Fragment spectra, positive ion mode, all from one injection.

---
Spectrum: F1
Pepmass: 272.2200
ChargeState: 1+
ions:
  254.2103: 10000  # C15H28NO2+ (loss of H2O)
  231.2506: 5488
  195.1373: 3357  # C12H19O2+ (loss of C3H11NO)
  208.2052: 1895  # C14H26N+ (loss of CH2O2 + H2O)
  255.1582: 1743
  109.1007: 1394  # C8H13+ (loss of C7H17NO3)
  95.0852: 1392  # C7H11+ (loss of C8H19NO3)
  81.0697: 922  # C6H9+ (loss of C9H21NO3)
  121.1005: 571  # C9H13+ (loss of C6H17NO3)
  230.2469: 509
  237.1835: 507  # C15H25O2+ (loss of H2O + NH3)
  135.1160: 492  # C10H15+ (loss of C5H15NO3)
  191.1785: 481  # C14H23+ (loss of CH7NO3)
  152.1425: 463  # C10H18N+ (loss of C5H12O3)
  97.1008: 434  # C7H13+ (loss of C8H17NO3)
  83.0853: 426  # C6H11+ (loss of C9H19NO3)
  149.1313: 412  # C11H17+ (loss of C4H13NO3)
  138.1268: 383
  166.1584: 370
  236.1989: 339
  151.1110: 296
  107.0847: 296
  86.1120: 274
  209.1893: 272
  237.1471: 258
  151.1476: 249
  93.0689: 235
  126.0382: 228
Result: Likely formula C15H29NO3 ([M+H]+, ion C15H30NO3+). It comes off at 528 s.

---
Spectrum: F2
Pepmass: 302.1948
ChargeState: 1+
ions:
  302.1957: 10000  # C15H28NO5+ precursor
  165.0903: 8750  # C10H13O2+ (loss of C5H15NO3)
  225.1112: 4763  # C12H17O4+ (loss of C3H11NO)
  206.1023: 2358  # C8H16NO5+ (loss of C7H12)
  172.1143: 1829
  116.0524: 1387
  97.1006: 1362  # C7H13+
  83.0853: 1000  # C6H11+
  163.1468: 942  # C12H19+ (loss of C3H9NO5)
  241.2345: 902
  271.1165: 834
  285.1322: 624
  121.1005: 526  # C9H13+ (loss of C6H15NO5)
  181.1579: 507  # C12H21O+ (loss of C3H7NO4)
  107.0851: 472  # C8H11+ (loss of C7H17NO5)
  193.0846: 443
  81.0696: 306
  211.0955: 299
  253.1051: 266
  225.1323: 262
  95.0851: 247
  109.1007: 246
  179.1058: 223
  111.1164: 182
  197.1164: 181
Result: Ion formula C15H28NO5+; adduct and structure open. It comes off at 530 s.

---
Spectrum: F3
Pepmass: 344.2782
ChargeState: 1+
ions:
  230.2103: 10000  # C13H28NO2+ (loss of C6H10O2)
  210.1837: 3606  # C13H24NO+ (loss of C6H14O3)
  177.1634: 2908  # C13H21+ (loss of C6H17NO4)
  212.2005: 2908  # C13H26NO+ (loss of C6H12O3)
  195.1733: 2659  # C13H23O+ (loss of C6H15NO3)
  95.0854: 1740  # C7H11+
  213.1842: 1700  # C13H25O2+ (loss of C6H13NO2)
  81.0697: 1470  # C6H9+
  99.0798: 810  # C6H11O+
  228.1951: 714  # C13H26NO2+ (loss of C6H12O2)
  193.1576: 649
  121.1000: 644  # C9H13+
  327.2509: 637  # C19H35O4+ (loss of NH3)
  175.1471: 616  # C13H19+ (loss of C6H19NO4)
  109.1010: 613  # C8H13+
  111.0803: 597  # C7H11O+
  291.1914: 492
  151.1118: 487  # C10H15O+ (loss of C9H23NO3)
  136.0065: 473
  97.1011: 459  # C7H13+
  125.0961: 445  # C8H13O+
  83.0856: 418  # C6H11+
  123.1161: 404  # C9H15+
  107.0850: 403  # C8H11+
  111.1160: 373
  85.0648: 371
  178.8110: 362
Result: Ion formula C19H38NO4+; adduct and structure open. It comes off at 536 s.

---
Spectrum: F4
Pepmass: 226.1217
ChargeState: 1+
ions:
  91.0538: 10000  # C7H7+ (loss of C8H9NO)
  226.1217: 1863  # C15H16NO+ precursor
  181.1003: 1071  # C14H13+ (loss of CH3NO)
  148.0750: 934  # C9H10NO+ (loss of C6H6)
  162.0066: 436
  84.9594: 272
Result: Ion formula C15H16NO+; adduct and structure open. It comes off at 539 s.

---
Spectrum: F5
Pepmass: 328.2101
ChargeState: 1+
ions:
  275.1627: 10000  # C17H23O3+ (loss of 2 H2O + NH3)
  293.1730: 6313  # C17H25O4+ (loss of H2O + NH3)
  229.1577: 5508  # C16H21O+ (loss of CH9NO4)
  311.1833: 4653  # C17H27O5+ (loss of NH3)
  149.0954: 3860  # C10H13O+ (loss of C7H17NO4)
  247.1680: 3230  # C16H23O2+ (loss of CH7NO3)
  257.1523: 2406  # C17H21O2+ (loss of H9NO3)
  201.1626: 1909
  191.1056: 1267
  219.1002: 996
  215.1423: 975  # C15H19O+ (loss of C2H11NO4)
  265.1775: 903
  199.1469: 737
  107.0848: 735  # C8H11+
  233.1167: 658
  231.1739: 643
  187.1469: 639
  159.1164: 564  # C12H15+ (loss of C5H15NO5)
  189.1267: 525
  121.1006: 487  # C9H13+
  161.1320: 469  # C12H17+ (loss of C5H13NO5)
  145.1003: 458  # C11H13+ (loss of C6H17NO5)
  165.0906: 443  # C10H13O2+ (loss of C7H17NO3)
  233.1528: 423  # C15H21O2+ (loss of C2H9NO3)
  187.1111: 418
  213.1631: 405
  175.1113: 392  # C12H15O+ (loss of C5H15NO4)
  249.1836: 365
Result: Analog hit: Isolactarorufin | CC1(C)CC2C(C1)C(C)(O)C13CC1(COC3=O)C2O | [M+NH4]+ | delta +44.0262 | +C2H4O. Ion C17H30NO5+, neutral C17H26O5. The scaffold is a hypothesis. It comes off at 539 s.

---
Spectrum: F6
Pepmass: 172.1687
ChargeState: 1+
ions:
  172.1687: 10000  # C10H22NO+ precursor
  88.0753: 1964  # C4H10NO+ (loss of C6H12)
  102.0910: 1044  # C5H12NO+ (loss of C5H10)
  148.9762: 447
  116.1063: 275  # C6H14NO+ (loss of C4H8)
  130.9659: 206
  89.0705: 201
  109.1004: 94  # C8H13+ (loss of C2H9NO)
  130.0610: 91
  100.0754: 87  # C5H10NO+ (loss of C5H12)
  125.9606: 78
  85.1009: 69
  91.9125: 62
  89.9396: 53
Result: Likely formula C10H21NO ([M+H]+, ion C10H22NO+). It comes off at 540 s.
Possible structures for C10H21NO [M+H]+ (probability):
- 0.12 Decanamide, CCCCCCCCCC(N)=O
- 0.07 N,N-Dimethyloctanamide, CCCCCCCC(=O)N(C)C
- 0.81 other

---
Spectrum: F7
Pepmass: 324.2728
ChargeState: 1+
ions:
  173.1528: 10000  # C10H21O2+ (loss of C6H17NO3)
  115.1111: 7319  # C7H15O+
  307.2455: 5400
  117.0905: 4802  # C6H13O2+
  101.0951: 490  # C6H13O+
  231.1946: 395
  309.0772: 362
  87.0326: 343
  100.0753: 335
Result: Likely formula C16H34O5 ([M+NH4]+, ion C16H38NO5+). Likely class: Organooxygen compounds. It comes off at 542 s.
Possible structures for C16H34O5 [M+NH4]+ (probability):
- 0.45 CCCCOCC(C)OCC(C)OCC(C)OCC(C)O
- 0.16 3-[3-[3-(3-butoxypropoxy)propoxy]propoxy]propan-1-ol, CCCCOCCCOCCCOCCCOCCCO
- 0.04 2-[2-[2-(2-butoxypropoxy)propoxy]propoxy]propan-1-ol, CCCCOC(C)COC(C)COC(C)COC(C)CO
- 0.35 other

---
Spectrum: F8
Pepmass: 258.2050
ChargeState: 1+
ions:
  226.1791: 10000  # C13H24NO2+ (loss of CH4O)
  180.1737: 2974  # C12H22N+ (loss of C2H6O3)
  163.1473: 2573  # C12H19+ (loss of C2H9NO3)
  81.0696: 1260  # C6H9+ (loss of C8H19NO3)
  181.1577: 1212  # C12H21O+ (loss of C2H7NO2)
  173.1316: 1054  # C13H17+ (loss of CH11NO3)
  95.0850: 1003  # C7H11+ (loss of C7H17NO3)
  107.0850: 1003  # C8H11+ (loss of C6H17NO3)
  83.0852: 889  # C6H11+ (loss of C8H17NO3)
  121.1005: 843  # C9H13+ (loss of C5H15NO3)
  208.1685: 741  # C13H22NO+ (loss of CH6O2)
  97.1007: 695  # C7H13+ (loss of C7H15NO3)
  93.0694: 473  # C7H9+ (loss of C7H19NO3)
  198.1842: 472  # C12H24NO+ (loss of C2H4O2)
  111.0799: 373
  97.0643: 366
  131.0849: 315
  109.1006: 276
  124.1114: 264
  258.2046: 258  # C14H28NO3+ precursor
  135.1160: 255
  191.1419: 252
  125.0954: 238
  79.0540: 205
  209.1525: 204
Result: Ion formula C14H28NO3+; adduct and structure open. Likely class: Fatty Acyls. It comes off at 542 s.

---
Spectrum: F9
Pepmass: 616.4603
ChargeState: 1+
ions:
  117.0904: 10000  # C6H13O2+
  175.1320: 4241  # C9H19O3+
  233.1735: 1406  # C12H25O4+
  115.0751: 1359  # C6H11O2+
  101.0957: 690  # C6H13O+
  291.2146: 316
  97.0642: 272
  99.0798: 232
  447.3490: 213
Result: PPG (10), CC(O)COC(C)COC(C)COC(C)COC(C)COC(C)COC(C)COC(C)COC(C)COC(C)CO or a close isomer (C30H62O11, [M+NH4]+). Likely class: Organooxygen compounds. It comes off at 543 s.
Possible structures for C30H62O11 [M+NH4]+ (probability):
- 0.48 PPG (10), CC(O)COC(C)COC(C)COC(C)COC(C)COC(C)COC(C)COC(C)COC(C)COC(C)CO
- 0.10 CC(O)COC(C)COC(C)COC(C)COC(C)COCC(C)OCC(C)OCC(C)OCC(C)OCC(C)O
- 0.42 other

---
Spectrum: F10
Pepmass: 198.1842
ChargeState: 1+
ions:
  198.1843: 10000  # C12H24NO+ precursor
  163.1474: 8618  # C12H19+ (loss of H2O + NH3)
  83.0853: 5664  # C6H11+ (loss of C6H13NO)
  181.1579: 4709  # C12H21O+ (loss of NH3)
  97.1008: 4084  # C7H13+ (loss of C5H11NO)
  91.0538: 3516
  107.0850: 2637  # C8H11+ (loss of C4H13NO)
  81.0697: 2322  # C6H9+ (loss of C6H15NO)
  121.1005: 2085  # C9H13+ (loss of C3H11NO)
  114.0909: 2079  # C6H12NO+ (loss of C6H12)
  95.0851: 1841  # C7H11+ (loss of C5H13NO)
  100.0752: 1678  # C5H10NO+ (loss of C7H14)
  111.0799: 1675  # C7H11O+ (loss of C5H13N)
  125.0955: 1427  # C8H13O+ (loss of C4H11N)
  97.0643: 1355  # C6H9O+ (loss of C6H15N)
  128.1066: 1262  # C7H14NO+ (loss of C5H10)
  93.0696: 1240  # C7H9+ (loss of C5H15NO)
  109.1010: 977  # C8H13+ (loss of C4H11NO)
  123.1164: 970  # C9H15+ (loss of C3H9NO)
  86.0597: 960  # C4H8NO+ (loss of C8H16)
  135.1161: 834  # C10H15+ (loss of C2H9NO)
  139.1476: 671  # C10H19+ (loss of C2H5NO)
  156.1742: 623
  142.1221: 586  # C8H16NO+ (loss of C4H8)
  139.1111: 583  # C9H15O+ (loss of C3H9N)
  85.0646: 487  # C5H9O+ (loss of C7H15N)
  83.0490: 405  # C5H7O+ (loss of C7H17N)
  180.1746: 243  # C12H22N+ (loss of H2O)
Result: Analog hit: 3-hydroxylauric acid | CCCCCCCCCC(O)CC(=O)O | [M+H-H2O]+ | delta -0.9840 | +HN -O. That gives C12H24NO+. Most simply O replaced by NH (such as acid to amide), position undetermined. It comes off at 544 s.

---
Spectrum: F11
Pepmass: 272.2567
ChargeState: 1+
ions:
  254.2466: 10000  # C16H32NO+ (loss of H2O)
  272.2570: 3386  # C16H34NO2+ precursor
  100.0752: 1422  # C5H10NO+ (loss of C11H24O)
  86.0598: 507  # C4H8NO+ (loss of C12H26O)
Result: Likely formula C16H33NO2 ([M+H]+, ion C16H34NO2+). It comes off at 545 s.
Possible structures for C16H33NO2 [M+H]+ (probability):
- 0.11 CCCCCCCCCCCCN1CCOC(O)C1 (in silico)
- 0.89 other

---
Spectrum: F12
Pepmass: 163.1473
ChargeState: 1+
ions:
  163.1474: 10000  # C12H19+ precursor
  107.0850: 5933  # C8H11+ (loss of C4H8)
  121.1008: 4639  # C9H13+ (loss of C3H6)
  81.0696: 3076  # C6H9+ (loss of C6H10)
  93.0695: 2551  # C7H9+ (loss of C5H10)
  140.0289: 2274
  95.0852: 2217  # C7H11+ (loss of C5H8)
  79.0541: 1659  # C6H7+ (loss of C6H12)
  135.1163: 966  # C10H15+ (loss of C2H4)
  105.0334: 615
  132.1192: 435
Result: Ion formula C12H19+; adduct and structure open. Possibly formed in the source. It comes off at 545 s.

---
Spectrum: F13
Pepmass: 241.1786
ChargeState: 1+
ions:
  223.1683: 10000  # C14H23O2+ (loss of H2O)
  187.1472: 7231  # C14H19+ (loss of 3 H2O)
  147.1161: 6338  # C11H15+ (loss of C3H10O3)
  227.1271: 5259
  121.1006: 3757  # C9H13+ (loss of C5H12O3)
  131.0849: 2744  # C10H11+ (loss of C4H14O3)
  95.0851: 2610  # C7H11+ (loss of C7H14O3)
  111.0437: 2598  # C6H7O2+ (loss of C8H18O)
  181.1212: 2583  # C11H17O2+ (loss of C3H8O)
  145.1005: 2546  # C11H13+ (loss of C3H12O3)
  153.1269: 2537  # C10H17O+ (loss of C4H8O2)
  163.1113: 2515  # C11H15O+ (loss of C3H10O2)
  191.1057: 2369
  109.1006: 2205  # C8H13+ (loss of C6H12O3)
  81.0697: 2148  # C6H9+ (loss of C8H16O3)
  97.0644: 1958  # C6H9O+ (loss of C8H16O2)
  93.0697: 1854  # C7H9+ (loss of C7H16O3)
  107.0851: 1813  # C8H11+ (loss of C6H14O3)
  135.1163: 1724  # C10H15+ (loss of C4H10O3)
  91.0538: 1624  # C7H7+ (loss of C7H18O3)
  205.1575: 1603  # C14H21O+ (loss of 2 H2O)
  241.1801: 1390  # C14H25O3+ precursor
  105.0693: 1337  # C8H9+ (loss of C6H16O3)
  111.0800: 1252  # C7H11O+ (loss of C7H14O2)
  119.0850: 1155  # C9H11+ (loss of C5H14O3)
  83.0853: 1140  # C6H11+ (loss of C8H14O3)
  163.1472: 1094  # C12H19+ (loss of C2H6O3)
  83.0489: 995  # C5H7O+ (loss of C9H18O2)
Result: Likely formula C14H24O3 ([M+H]+, ion C14H25O3+). It comes off at 546 s.

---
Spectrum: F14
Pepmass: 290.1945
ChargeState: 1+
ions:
  227.1268: 10000  # C12H19O4+ (loss of C2H9NO)
  191.1057: 5386  # C12H15O2+ (loss of C2H13NO3)
  241.1422: 4609
  181.1213: 4233  # C11H17O2+ (loss of C3H11NO3)
  163.1110: 3057  # C11H15O+ (loss of C3H13NO4)
  209.1162: 2529  # C12H17O3+ (loss of C2H11NO2)
  111.0436: 2097  # C6H7O2+ (loss of C8H21NO3)
  153.1267: 1686  # C10H17O+ (loss of C4H11NO4)
  135.1159: 804  # C10H15+ (loss of C4H13NO5)
  109.1005: 735  # C8H13+ (loss of C6H15NO5)
  173.0955: 714  # C12H13O+ (loss of C2H15NO4)
  145.1000: 532  # C11H13+ (loss of C3H15NO5)
  147.1161: 411  # C11H15+ (loss of C3H13NO5)
  111.0799: 403  # C7H11O+ (loss of C7H17NO4)
  131.0849: 368
  115.0385: 341
  242.2462: 340
  121.1006: 310  # C9H13+ (loss of C5H15NO5)
  83.0488: 287  # C5H7O+
Result: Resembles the [M+NH4]+ spectrum of 4-Oxododecanedioic acid (O=C(O)CCCCCCCC(=O)CCC(=O)O, m/z 262.1649); the precursor differs by +C2H4. Ion C14H28NO5+, neutral C14H24O5. The link is tentative. It comes off at 547 s.

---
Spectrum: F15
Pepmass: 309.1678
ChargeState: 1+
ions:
  309.1680: 10000  # C17H25O5+ precursor
  291.1574: 6792  # C17H23O4+ (loss of H2O)
  249.1111: 1054  # C14H17O4+ (loss of C3H8O)
  245.1520: 901  # C16H21O2+ (loss of CH2O2 + H2O)
  207.1008: 622  # C12H15O3+ (loss of C5H10O2)
  235.0953: 340  # C13H15O4+ (loss of C4H10O)
  225.1108: 331  # C12H17O4+ (loss of C5H8O)
  189.0901: 326  # C12H13O2+ (loss of C5H12O3)
  217.1581: 296  # C15H21O+ (loss of C2H4O4)
  231.1378: 294  # C15H19O2+ (loss of C2H6O3)
  161.0956: 278  # C11H13O+ (loss of C6H12O4)
  165.0903: 260
  273.1466: 234
  191.1060: 143
Result: Likely formula C17H24O5 ([M+H]+, ion C17H25O5+). It comes off at 547 s.

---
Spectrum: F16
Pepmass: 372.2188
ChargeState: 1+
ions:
  337.1813: 10000  # C19H29O3S+ (loss of H2O + NH3)
  107.0486: 4888  # C7H7O+
  355.1930: 3088  # C19H31O4S+ (loss of NH3)
  171.0101: 2491  # C7H7O3S+
  185.0259: 2457  # C8H9O3S+ (loss of C11H25NO)
  121.0643: 2018  # C8H9O+
  199.0416: 1781  # C9H11O3S+ (loss of C10H23NO)
  83.0851: 1448  # C6H11+
  97.1008: 1129  # C7H13+
  147.0794: 1081  # C10H11O+
  331.1507: 1060
  213.0569: 854  # C10H13O3S+ (loss of C9H21NO)
  197.0260: 835  # C9H9O3S+ (loss of C10H25NO)
  135.0798: 826  # C9H11O+
  161.0955: 784  # C11H13O+
  111.1163: 721  # C8H15+
  133.0642: 341
  95.0852: 321
  243.1180: 314
  225.0584: 310
  195.0461: 307
  211.0413: 293
  131.0849: 281
  91.0540: 280
  105.0693: 270
  253.0891: 268
  93.0696: 262
  145.1004: 262
Result: Ion formula C19H34NO4S+; adduct and structure open. It comes off at 548 s.

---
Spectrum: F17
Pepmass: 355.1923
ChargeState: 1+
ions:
  171.0102: 10000  # C7H7O3S+ (loss of C12H24O)
  185.0258: 6597  # C8H9O3S+ (loss of C11H22O)
  107.0486: 6396  # C7H7O+
  199.0406: 5015  # C9H11O3S+ (loss of C10H20O)
  337.1808: 4211  # C19H29O3S+ (loss of H2O)
  97.1008: 3618  # C7H13+
  83.0852: 3223  # C6H11+
  197.0255: 3015  # C9H9O3S+ (loss of C10H22O)
  213.0570: 2247  # C10H13O3S+ (loss of C9H18O)
  147.0800: 2101  # C10H11O+
  111.1166: 1820  # C8H15+
  121.0643: 1813  # C8H9O+
  91.0538: 1627  # C7H7+
  133.0641: 1436  # C9H9O+
  131.0852: 1360  # C10H11+
  151.0208: 946  # C8H7OS+
  227.0733: 710  # C11H15O3S+ (loss of C8H16O)
  239.0715: 710
  161.0950: 710  # C11H13O+ (loss of C8H18O3S)
  116.0616: 655
  95.0850: 588  # C7H11+
  117.0695: 582  # C9H9+
  211.0404: 574
  195.0466: 574  # C10H11O2S+ (loss of C9H20O2)
  225.0577: 555  # C11H13O3S+ (loss of C8H18O)
  355.1939: 551  # C19H31O4S+ precursor
  145.1001: 551  # C11H13+
  149.0411: 542  # C9H9S+
Result: Tentative composition C19H31O4S+. Co-elutes with F16, which gives this ion as a fragment: possibly formed in the source. It comes off at 549 s.

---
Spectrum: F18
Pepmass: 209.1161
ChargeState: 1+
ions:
  209.1163: 10000  # C12H17O3+ precursor
  181.1214: 2925  # C11H17O2+ (loss of CO)
  153.0540: 2839  # C8H9O3+ (loss of C4H8)
  111.0435: 2761  # C6H7O2+ (loss of C6H10O)
  84.9594: 2522
  191.1057: 1985  # C12H15O2+ (loss of H2O)
  125.0591: 1691  # C7H9O2+ (loss of C5H8O)
  83.0489: 1198  # C5H7O+ (loss of C7H10O2)
  163.1112: 1083  # C11H15O+ (loss of CH2O2)
  109.0280: 777  # C6H5O2+ (loss of C6H12O)
  143.9963: 707
  97.0645: 618  # C6H9O+ (loss of C6H8O2)
  107.0487: 573  # C7H7O+ (loss of C5H10O2)
  135.0432: 546  # C8H7O2+ (loss of C4H10O)
  102.9697: 525
  193.0854: 421  # C11H13O3+ (loss of CH4)
  149.0952: 404  # C10H13O+ (loss of C2H4O2)
  145.1007: 399  # C11H13+ (loss of CH2O2 + H2O)
  144.9997: 394
  93.0695: 343  # C7H9+ (loss of C5H8O3)
  85.9628: 336
  121.1006: 331  # C9H13+ (loss of C3H4O3)
  135.1161: 271  # C10H15+ (loss of C2H2O3)
  107.0850: 267  # C8H11+ (loss of C4H6O3)
  125.9856: 260
  150.0655: 255
  120.9803: 241
  165.0901: 232  # C10H13O2+ (loss of C2H4O)
Result: Ion formula C12H17O3+; adduct and structure open. It comes off at 553 s.

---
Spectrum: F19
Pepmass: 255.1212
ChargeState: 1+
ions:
  209.1162: 10000  # C12H17O3+ (loss of CH2O2)
  237.1110: 3320  # C13H17O4+ (loss of H2O)
  153.0539: 1414  # C8H9O3+ (loss of C5H10O2)
  111.0435: 811  # C6H7O2+ (loss of C7H12O3)
  191.1057: 775  # C12H15O2+ (loss of CH2O2 + H2O)
  181.1213: 568  # C11H17O2+ (loss of C2H2O3)
  181.0487: 373
  237.1834: 305
  125.0591: 291
  191.1782: 227
  163.1110: 212
  255.1188: 211  # C13H19O5+ precursor
  83.0489: 204
Result: Ion formula C13H19O5+; adduct and structure open. It comes off at 553 s.

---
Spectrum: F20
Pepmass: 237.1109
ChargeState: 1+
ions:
  209.1162: 10000  # C12H17O3+ (loss of CO)
  153.0539: 1958  # C8H9O3+ (loss of C5H8O)
  111.0435: 1846  # C6H7O2+ (loss of C7H10O2)
  191.1057: 1498  # C12H15O2+ (loss of CH2O2)
  237.1107: 1210  # C13H17O4+ precursor
  159.1162: 935  # C12H15+ (loss of CH2O4)
  181.1214: 875  # C11H17O2+ (loss of C2O2)
  201.1626: 703
  181.0486: 579  # C9H9O4+ (loss of C4H8)
  219.1736: 563
  163.1109: 553  # C11H15O+ (loss of C2H2O3)
  125.0591: 532  # C7H9O2+ (loss of C6H8O2)
  83.0489: 480  # C5H7O+ (loss of C8H10O3)
  85.0644: 416  # C5H9O+ (loss of C8H8O3)
  121.1003: 305
  219.1009: 296
  95.0851: 264
  111.0797: 249
  135.0435: 246
  119.0849: 240
  145.1010: 234
  177.0902: 231
  161.1317: 223
  107.0850: 217
  109.0281: 215
  175.1481: 214
Result: Ion formula C13H17O4+; adduct and structure open. May be an in-source fragment of F19. It comes off at 553 s.

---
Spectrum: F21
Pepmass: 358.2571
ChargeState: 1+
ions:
  99.0436: 10000  # C5H7O2+
  242.2104: 6714  # C14H28NO2+ (loss of C5H8O3)
  210.1843: 4773  # C13H24NO+ (loss of C6H12O4)
  212.1999: 3171  # C13H26NO+ (loss of C6H10O4)
  358.2572: 2893  # C19H36NO5+ precursor
  83.0489: 2332  # C5H7O+
  177.1630: 1503  # C13H21+ (loss of C6H15NO5)
  95.0851: 1398  # C7H11+
  341.2310: 1313  # C19H33O5+ (loss of NH3)
  213.1841: 1259  # C13H25O2+ (loss of C6H11NO3)
  317.1346: 1198
  195.1734: 1161  # C13H23O+ (loss of C6H13NO4)
  175.1472: 986  # C13H19+ (loss of C6H17NO5)
  109.1006: 963  # C8H13+
  81.0697: 820  # C6H9+
  97.1008: 683  # C7H13+
  85.0645: 650  # C5H9O+
  121.1006: 632  # C9H13+
  193.1578: 610  # C13H21O+ (loss of C6H15NO4)
  83.0853: 576  # C6H11+
  228.1946: 557  # C13H26NO2+ (loss of C6H10O3)
  101.0594: 504  # C5H9O2+
  207.1008: 489
  107.0850: 450  # C8H11+
  225.1111: 421
  135.1160: 414  # C10H15+
  280.2252: 359
  111.0799: 349
Result: Tentative composition C19H36NO5+. It comes off at 556 s.

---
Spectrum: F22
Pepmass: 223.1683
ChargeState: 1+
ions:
  223.1683: 10000  # C14H23O2+ precursor
  205.1578: 2458  # C14H21O+ (loss of H2O)
  147.1161: 2238  # C11H15+ (loss of C3H8O2)
  121.1006: 2140  # C9H13+ (loss of C5H10O2)
  165.1266: 1454  # C11H17O+ (loss of C3H6O)
  95.0851: 1445  # C7H11+ (loss of C7H12O2)
  107.0851: 1289  # C8H11+ (loss of C6H12O2)
  81.0697: 1278  # C6H9+ (loss of C8H14O2)
  137.1318: 1109  # C10H17+ (loss of C4H6O2)
  177.1630: 872  # C13H21+ (loss of CH2O2)
  109.1007: 792  # C8H13+ (loss of C6H10O2)
  93.0695: 767  # C7H9+ (loss of C7H14O2)
  145.1005: 755  # C11H13+ (loss of C3H10O2)
  105.0695: 707  # C8H9+ (loss of C6H14O2)
  149.0955: 681  # C10H13O+ (loss of C4H10O)
  187.1472: 662  # C14H19+ (loss of 2 H2O)
  149.0228: 524
  153.1267: 512  # C10H17O+ (loss of C4H6O)
  131.0849: 491
  153.0904: 465  # C9H13O2+ (loss of C5H10)
  135.0797: 454  # C9H11O+ (loss of C5H12O)
  163.1109: 451  # C11H15O+ (loss of C3H8O)
  167.1059: 417  # C10H15O2+ (loss of C4H8)
  135.1162: 402  # C10H15+ (loss of C4H8O2)
  119.0849: 396  # C9H11+ (loss of C5H12O2)
  163.1477: 392  # C12H19+ (loss of C2H4O2)
  123.1163: 268  # C9H15+ (loss of C5H8O2)
  123.0797: 245  # C8H11O+ (loss of C6H12O)
Result: Likely formula C14H22O2 ([M+H]+, ion C14H23O2+). It comes off at 556 s.

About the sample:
Instrument: Q Exactive
Run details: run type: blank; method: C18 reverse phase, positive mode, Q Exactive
Dataset: Soil DOM
Tags: DOM, Dissolved Organic Matter, Environmnetal Metabolomics, Soil
